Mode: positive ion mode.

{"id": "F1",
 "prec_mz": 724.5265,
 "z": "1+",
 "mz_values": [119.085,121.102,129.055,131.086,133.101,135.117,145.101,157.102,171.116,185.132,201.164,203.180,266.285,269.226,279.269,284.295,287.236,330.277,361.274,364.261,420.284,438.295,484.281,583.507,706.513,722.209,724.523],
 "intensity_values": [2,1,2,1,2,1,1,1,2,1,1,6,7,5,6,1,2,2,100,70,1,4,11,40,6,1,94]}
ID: [M+H]+ of PE O-36:5, C41H74NO7P; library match, given at the level the spectrum supports. Compound class: ether phosphatidylethanolamine. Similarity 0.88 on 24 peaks. RT = 6.6 min.
Peak formulas, by exact mass: m/z 724.523 precursor; m/z 583.507 C39H67O3+ (loss of C2H8NO4P); m/z 484.281 C25H43NO6P+; m/z 364.261 C18H39NO4P+; m/z 361.274 C23H37O3+; m/z 287.236 C20H31O+; m/z 279.269 C19H35O+; m/z 269.226 C20H29+; m/z 266.285 C18H36N+; m/z 203.180 C15H23+; m/z 201.164 C15H21+; m/z 185.132 C14H17+; m/z 171.116 C13H15+; m/z 157.102 C12H13+; m/z 145.101 C11H13+; m/z 135.117 C10H15+; m/z 133.101 C10H13+; m/z 131.086 C10H11+; m/z 129.055 C6H9O3+; m/z 119.085 C9H11+

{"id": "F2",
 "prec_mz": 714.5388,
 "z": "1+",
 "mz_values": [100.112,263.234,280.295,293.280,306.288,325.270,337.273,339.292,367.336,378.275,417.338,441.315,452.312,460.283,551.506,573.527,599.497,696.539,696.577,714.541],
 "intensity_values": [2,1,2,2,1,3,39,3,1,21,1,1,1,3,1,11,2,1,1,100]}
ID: The ion is C40H77NO7P+. Class: Glycerophospholipids. RT = 6.9 min.
Peak formulas, by exact mass: m/z 714.541 precursor; m/z 573.527 C38H69O3+ (loss of C2H8NO4P); m/z 460.283 C23H43NO6P+; m/z 378.275 C23H38O4+•; m/z 337.273 C21H37O3+; m/z 100.112 C6H14N+

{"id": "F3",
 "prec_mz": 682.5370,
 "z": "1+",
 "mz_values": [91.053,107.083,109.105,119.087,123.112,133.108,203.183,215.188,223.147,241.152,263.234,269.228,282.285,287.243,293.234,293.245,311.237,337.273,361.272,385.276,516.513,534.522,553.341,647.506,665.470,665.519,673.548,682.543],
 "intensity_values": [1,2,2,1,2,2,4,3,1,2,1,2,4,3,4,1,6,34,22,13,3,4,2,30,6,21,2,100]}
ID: Lipid: DG 40:8 (C43H68O5, [M+NH4]+). RT = 7.1 min.
Peak formulas, by exact mass: m/z 682.543 precursor; m/z 647.506 C43H67O4+ (loss of H2O + NH3); m/z 534.522 C35H68NO2+ (loss of C8H4O3); m/z 516.513 C35H66NO+ (loss of C8H6O4); m/z 385.276 C25H37O3+; m/z 337.273 C21H37O3+; m/z 311.237 C22H31O+; m/z 293.234 C15H33O5+; m/z 269.228 C20H29+

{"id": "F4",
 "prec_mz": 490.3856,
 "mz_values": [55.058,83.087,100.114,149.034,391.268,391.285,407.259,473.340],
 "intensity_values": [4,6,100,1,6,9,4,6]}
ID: Unassigned. RT = 7.2 min

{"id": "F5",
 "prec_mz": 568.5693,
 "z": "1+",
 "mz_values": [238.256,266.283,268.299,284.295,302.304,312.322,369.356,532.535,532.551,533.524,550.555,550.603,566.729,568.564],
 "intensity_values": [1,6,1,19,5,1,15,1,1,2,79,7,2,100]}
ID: Cer 36:0;O2, C36H73NO3, [M+H]+ (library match). Sum composition; the individual chains are not resolved. Class: ceramide. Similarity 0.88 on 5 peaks. RT = 7.6 min.
Peak formulas, by exact mass: m/z 568.564 precursor; m/z 550.555 C36H72NO2+ (loss of H2O); m/z 302.304 C18H40NO2+; m/z 284.295 C18H38NO+

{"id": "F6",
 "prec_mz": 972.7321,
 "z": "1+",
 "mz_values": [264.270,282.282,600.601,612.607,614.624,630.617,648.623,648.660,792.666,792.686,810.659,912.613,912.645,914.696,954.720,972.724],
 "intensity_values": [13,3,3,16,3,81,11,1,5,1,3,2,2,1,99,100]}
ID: Best formula C54H101NO13 as [M+H]+; not identified further. RT = 7.6 min.
Peak formulas, by exact mass: m/z 972.724 precursor; m/z 954.720 C54H100NO12+ (loss of H2O); m/z 630.617 C42H80NO2+; m/z 612.607 C42H78NO+; m/z 264.270 C18H34N+

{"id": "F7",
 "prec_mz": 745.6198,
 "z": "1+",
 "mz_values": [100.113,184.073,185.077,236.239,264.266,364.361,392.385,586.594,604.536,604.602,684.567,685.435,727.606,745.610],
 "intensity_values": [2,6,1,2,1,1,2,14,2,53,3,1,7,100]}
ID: The ion is C42H86N2O6P+. Class: Organic phosphoric acids and derivatives. RT = 7.8 min.
Peak formulas, by exact mass: m/z 684.567 C40H79NO5P+ (loss of C2H7NO); m/z 604.602 C40H78NO2+ (loss of C2H8NO4P); m/z 586.594 C40H76NO+ (loss of C2H10NO5P); m/z 184.073 C5H15NO4P+; m/z 100.113 C6H14N+

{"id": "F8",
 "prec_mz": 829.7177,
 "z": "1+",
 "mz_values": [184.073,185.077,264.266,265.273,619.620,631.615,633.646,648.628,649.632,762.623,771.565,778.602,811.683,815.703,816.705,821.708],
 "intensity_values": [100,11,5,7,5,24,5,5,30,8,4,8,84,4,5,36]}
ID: [M+H]+ of SM 43:1;O2, C48H97N2O6P (rule-based lipid annotation). Only the total of carbons and double bonds is known. RT = 8.2 min.
Peak formulas, by exact mass: m/z 815.703 C47H96N2O6P+ (loss of CH2); m/z 649.632 C46H81O+ (loss of C2H17N2O5P); m/z 648.628 C42H82NO3+ (loss of C6H16NO3P); m/z 619.620 C45H79+; m/z 184.073 C5H15NO4P+

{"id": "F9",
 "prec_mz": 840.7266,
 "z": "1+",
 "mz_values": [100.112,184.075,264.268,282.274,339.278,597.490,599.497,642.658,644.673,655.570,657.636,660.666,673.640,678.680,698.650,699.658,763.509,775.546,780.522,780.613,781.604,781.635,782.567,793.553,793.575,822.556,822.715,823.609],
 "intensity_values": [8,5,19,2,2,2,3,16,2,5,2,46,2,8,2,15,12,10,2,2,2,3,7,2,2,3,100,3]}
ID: Likely formula C50H97NO8 ([M+H]+, ion C50H98NO8+). Class: Sphingolipids. RT = 8.8 min.
Peak formulas, by exact mass: m/z 822.715 C50H96NO7+ (loss of H2O); m/z 678.680 C44H88NO3+ (loss of C6H10O5); m/z 660.666 C44H86NO2+ (loss of C6H12O6); m/z 642.658 C44H84NO+ (loss of C6H14O7); m/z 264.268 C18H34N+; m/z 184.075 C12H10NO+; m/z 100.112 C6H14N+

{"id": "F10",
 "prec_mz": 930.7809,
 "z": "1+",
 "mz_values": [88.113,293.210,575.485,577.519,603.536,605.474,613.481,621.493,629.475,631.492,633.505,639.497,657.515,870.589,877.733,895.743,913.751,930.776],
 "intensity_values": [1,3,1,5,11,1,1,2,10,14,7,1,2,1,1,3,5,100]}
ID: Tentative composition C57H104NO8+. RT = 9.0 min.
Peak formulas, by exact mass: m/z 930.776 precursor; m/z 913.751 C57H101O8+ (loss of NH3); m/z 895.743 C57H99O7+ (loss of H2O + NH3); m/z 877.733 C57H97O6+ (loss of 2 H2O + NH3); m/z 631.492 C39H67O6+; m/z 629.475 C39H65O6+; m/z 613.481 C39H65O5+; m/z 603.536 C39H71O4+; m/z 577.519 C37H69O4+; m/z 575.485 C33H67O7+; m/z 293.210 C18H29O3+

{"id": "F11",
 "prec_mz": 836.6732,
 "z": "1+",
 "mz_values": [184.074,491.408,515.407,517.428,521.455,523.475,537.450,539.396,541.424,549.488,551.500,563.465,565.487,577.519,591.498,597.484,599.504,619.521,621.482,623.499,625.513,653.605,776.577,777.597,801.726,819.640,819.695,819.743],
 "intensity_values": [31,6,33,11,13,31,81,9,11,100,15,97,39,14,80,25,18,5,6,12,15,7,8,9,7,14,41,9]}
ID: Level 4: C53H90NO6+. RT = 9.2 min.
Peak formulas, by exact mass: m/z 599.504 C39H67O4+; m/z 591.498 C37H67O5+; m/z 577.519 C37H69O4+; m/z 565.487 C38H63NO2+•; m/z 563.465 C35H63O5+; m/z 549.488 C35H65O4+; m/z 541.424 C35H57O4+; m/z 537.450 C33H61O5+; m/z 521.455 C33H61O4+; m/z 515.407 C33H55O4+; m/z 491.408 C31H55O4+; m/z 184.074 C9H12O4+•

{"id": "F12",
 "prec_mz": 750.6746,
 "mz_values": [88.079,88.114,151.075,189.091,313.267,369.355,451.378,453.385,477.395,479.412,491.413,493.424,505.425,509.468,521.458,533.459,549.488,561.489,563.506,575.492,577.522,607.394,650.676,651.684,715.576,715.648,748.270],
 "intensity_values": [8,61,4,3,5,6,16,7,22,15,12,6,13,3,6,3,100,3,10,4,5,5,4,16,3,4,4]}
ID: Not annotated. RT = 9.4 min

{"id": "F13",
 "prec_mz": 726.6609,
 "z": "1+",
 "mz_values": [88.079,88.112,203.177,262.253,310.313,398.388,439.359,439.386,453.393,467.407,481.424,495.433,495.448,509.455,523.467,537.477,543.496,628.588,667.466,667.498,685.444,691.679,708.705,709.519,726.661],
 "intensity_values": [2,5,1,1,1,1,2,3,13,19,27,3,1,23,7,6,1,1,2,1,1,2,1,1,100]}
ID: The ion is C44H88NO6+. Class: Glycerolipids. RT = 9.5 min.
Peak formulas, by exact mass: m/z 726.661 precursor; m/z 543.496 C33H67O5+ (loss of C11H21NO); m/z 509.455 C32H61O4+; m/z 481.424 C30H57O4+; m/z 467.407 C29H55O4+; m/z 453.393 C28H53O4+

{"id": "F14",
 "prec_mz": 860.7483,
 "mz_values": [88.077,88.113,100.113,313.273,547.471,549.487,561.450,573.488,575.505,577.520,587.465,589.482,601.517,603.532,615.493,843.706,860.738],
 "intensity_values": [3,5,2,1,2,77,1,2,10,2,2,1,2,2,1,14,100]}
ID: Unknown. RT = 9.6 min

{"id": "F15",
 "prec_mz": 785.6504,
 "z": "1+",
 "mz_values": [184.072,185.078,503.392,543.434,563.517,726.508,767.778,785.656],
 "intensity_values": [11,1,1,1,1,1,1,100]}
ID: Fragments are those of a sphingomyelin. Mass fits SM 40:2;O2, C45H89N2O6P, as [M+H]+. RT = 9.8 min

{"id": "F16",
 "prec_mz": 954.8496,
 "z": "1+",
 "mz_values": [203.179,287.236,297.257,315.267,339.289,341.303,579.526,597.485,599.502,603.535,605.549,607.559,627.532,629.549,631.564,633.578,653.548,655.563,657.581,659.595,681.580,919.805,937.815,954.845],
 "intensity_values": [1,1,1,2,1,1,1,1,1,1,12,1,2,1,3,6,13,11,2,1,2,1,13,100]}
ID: The ion is C61H112NO6+. Class: Glycerolipids. RT = 10.7 min.
Peak formulas, by exact mass: m/z 954.845 precursor; m/z 681.580 C45H77O4+; m/z 659.595 C43H79O4+; m/z 657.581 C43H77O4+; m/z 653.548 C43H73O4+; m/z 631.564 C41H75O4+; m/z 629.549 C41H73O4+; m/z 627.532 C41H71O4+; m/z 605.549 C39H73O4+; m/z 603.535 C39H71O4+; m/z 599.502 C39H67O4+; m/z 341.303 C21H41O3+; m/z 339.289 C21H39O3+; m/z 315.267 C22H35O+; m/z 297.257 C22H33+; m/z 287.236 C20H31O+

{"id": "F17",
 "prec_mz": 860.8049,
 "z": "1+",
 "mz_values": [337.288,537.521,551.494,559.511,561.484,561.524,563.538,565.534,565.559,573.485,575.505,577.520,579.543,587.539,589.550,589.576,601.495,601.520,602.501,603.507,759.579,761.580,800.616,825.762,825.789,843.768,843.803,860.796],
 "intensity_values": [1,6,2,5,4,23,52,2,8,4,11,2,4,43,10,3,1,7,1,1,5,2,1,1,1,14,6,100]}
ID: Formula only (level 4): ion C55H106NO5+; adduct uncertain. RT = 10.7 min.
Peak formulas, by exact mass: m/z 843.803 C55H105NO4+•; m/z 587.539 C39H71O3+; m/z 577.520 C37H69O4+; m/z 575.505 C37H67O4+; m/z 565.559 C37H73O3+; m/z 563.538 C37H71O3+; m/z 561.524 C37H69O3+; m/z 559.511 C37H67O3+

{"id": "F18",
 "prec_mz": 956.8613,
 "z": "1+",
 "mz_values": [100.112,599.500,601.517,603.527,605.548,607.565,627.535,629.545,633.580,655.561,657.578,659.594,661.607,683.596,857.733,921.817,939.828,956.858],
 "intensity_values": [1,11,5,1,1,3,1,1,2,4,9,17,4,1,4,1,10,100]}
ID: Formula only (level 4): ion C61H114NO6+; adduct uncertain. RT = 10.9 min.
Peak formulas, by exact mass: m/z 956.858 precursor; m/z 683.596 C45H79O4+; m/z 633.580 C41H77O4+; m/z 627.535 C41H71O4+; m/z 607.565 C39H75O4+; m/z 605.548 C39H73O4+; m/z 601.517 C39H69O4+

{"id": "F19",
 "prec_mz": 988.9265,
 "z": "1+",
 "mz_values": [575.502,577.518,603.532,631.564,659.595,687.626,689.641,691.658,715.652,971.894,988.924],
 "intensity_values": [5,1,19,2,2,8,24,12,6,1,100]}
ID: The ion is C63H122NO6+. Class: Glycerolipids. RT = 11.5 min.
Peak formulas, by exact mass: m/z 988.924 precursor; m/z 715.652 C46H85NO4+•; m/z 691.658 C45H87O4+; m/z 689.641 C45H85O4+; m/z 687.626 C45H83O4+; m/z 659.595 C43H79O4+; m/z 631.564 C41H75O4+; m/z 603.532 C39H71O4+; m/z 575.502 C37H67O4+

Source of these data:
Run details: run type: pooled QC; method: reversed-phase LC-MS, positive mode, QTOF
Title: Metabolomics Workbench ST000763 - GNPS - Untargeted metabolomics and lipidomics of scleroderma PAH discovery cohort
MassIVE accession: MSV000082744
